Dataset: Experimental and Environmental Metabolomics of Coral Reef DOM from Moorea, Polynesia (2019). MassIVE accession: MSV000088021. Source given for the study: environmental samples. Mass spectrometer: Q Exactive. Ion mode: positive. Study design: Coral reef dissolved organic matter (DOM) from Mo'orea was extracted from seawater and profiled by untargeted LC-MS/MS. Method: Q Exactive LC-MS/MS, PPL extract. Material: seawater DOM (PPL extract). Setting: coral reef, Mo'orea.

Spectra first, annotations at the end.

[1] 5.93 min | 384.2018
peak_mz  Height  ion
349.165  100  C19H25O6+ loss of H2O + NH3
331.154  75  C19H23O5+ loss of 2 H2O + NH3
303.159  62  C18H23O4+ loss of CH7NO3
349.128  56
89.060  55  C4H9O2+
367.176  54  C19H27O7+ loss of NH3
367.138  50
321.134  38  C17H21O6+ loss of C2H9NO
285.149  37  C18H21O3+ loss of CH9NO4
133.086  35  C6H13O3+
[2] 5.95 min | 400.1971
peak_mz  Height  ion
365.159  100  C19H25O7+ loss of H2O + NH3
319.154  72  C18H23O5+ loss of CH7NO3
347.149  66  C19H23O6+ loss of 2 H2O + NH3
89.060  54  C4H9O2+
347.186  50
301.144  50  C18H21O4+ loss of CH9NO4
365.197  45
337.165  44  C18H25O6+ loss of CH5NO2
383.170  43  C19H27O8+ loss of NH3
329.175  36
[3] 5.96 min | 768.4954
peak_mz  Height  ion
89.060  100  C4H9O2+
133.086  83  C6H13O3+
177.112  21  C8H17O4+
87.044  18  C4H7O2+
99.081  14  C6H11O+
143.107  7  C8H15O2+
81.070  7  C6H9+
113.096  6  C7H13O+
239.149  5  C10H23O6+
131.071  5  C6H11O3+
[4] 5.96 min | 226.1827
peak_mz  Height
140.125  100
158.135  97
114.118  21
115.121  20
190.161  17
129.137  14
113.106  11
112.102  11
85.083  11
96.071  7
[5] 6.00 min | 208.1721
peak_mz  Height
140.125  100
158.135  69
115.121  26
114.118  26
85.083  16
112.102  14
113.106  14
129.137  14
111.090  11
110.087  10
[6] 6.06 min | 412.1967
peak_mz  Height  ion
377.160  100  C20H25O7+ loss of H2O + NH3
331.154  59  C19H23O5+ loss of CH7NO3
395.171  57  C20H27O8+ loss of NH3
359.149  53  C20H23O6+ loss of 2 H2O + NH3
349.165  40  C19H25O6+ loss of CH5NO2
313.144  32  C19H21O4+ loss of CH9NO4
285.149  28  C18H21O3+
303.160  23  C18H23O4+
359.187  23
317.139  23  C18H21O5+ loss of C2H9NO3
[7] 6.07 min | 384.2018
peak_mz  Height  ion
349.165  100  C19H25O6+ loss of H2O + NH3
331.154  75  C19H23O5+ loss of 2 H2O + NH3
367.176  60  C19H27O7+ loss of NH3
303.159  56  C18H23O4+ loss of CH7NO3
349.128  46
321.170  45  C18H25O5+ loss of CH5NO2
285.149  39  C18H21O3+ loss of CH9NO4
367.138  33
257.154  29  C17H21O2+
321.133  29  C17H21O6+ loss of C2H9NO
[8] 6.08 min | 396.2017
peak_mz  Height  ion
361.165  100  C20H25O6+ loss of H2O + NH3
379.176  78  C20H27O7+ loss of NH3
343.154  62  C20H23O5+ loss of 2 H2O + NH3
315.159  62  C19H23O4+ loss of CH7NO3
361.127  39
333.170  39  C19H25O5+ loss of CH5NO2
297.149  36  C19H21O3+ loss of CH9NO4
379.137  35
333.133  26  C18H21O6+ loss of C2H9NO
269.154  25  C18H21O2+

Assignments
1 (384.2018): Ion C19H30NO7+, likely [M+NH4]+ of C19H26O7; structure open.
2 (400.1971): Ion C19H30NO8+, likely [M+NH4]+ of C19H26O8; structure open.
3 (768.4954): Ion C34H74NO17+, likely [M+NH4]+ of C34H70O17; structure open. Likely class: Organooxygen compounds.
Candidates for C34H70O17 [M+NH4]+, with the chance of each: CCC(CO)(COCCOCCOCCOCCOCCOCCOCCO)COCCOCCOCCOCCOCCOCCOCCO (in silico), p=0.07; CCC(COCCOCCOCCOCCO)(COCCOCCOCCOCCOCCO)COCCOCCOCCOCCOCCO (in silico), p=0.04; none of these, p=0.89
4 (226.1827): Not annotated.
5 (208.1721): Unassigned.
6 (412.1967): Ion C20H30NO8+, likely [M+NH4]+ of C20H26O8; structure open.
7 (384.2018): Ion C19H30NO7+, likely [M+NH4]+ of C19H26O7; structure open.
8 (396.2017): Ion C20H30NO7+, likely [M+NH4]+ of C20H26O7; structure open.
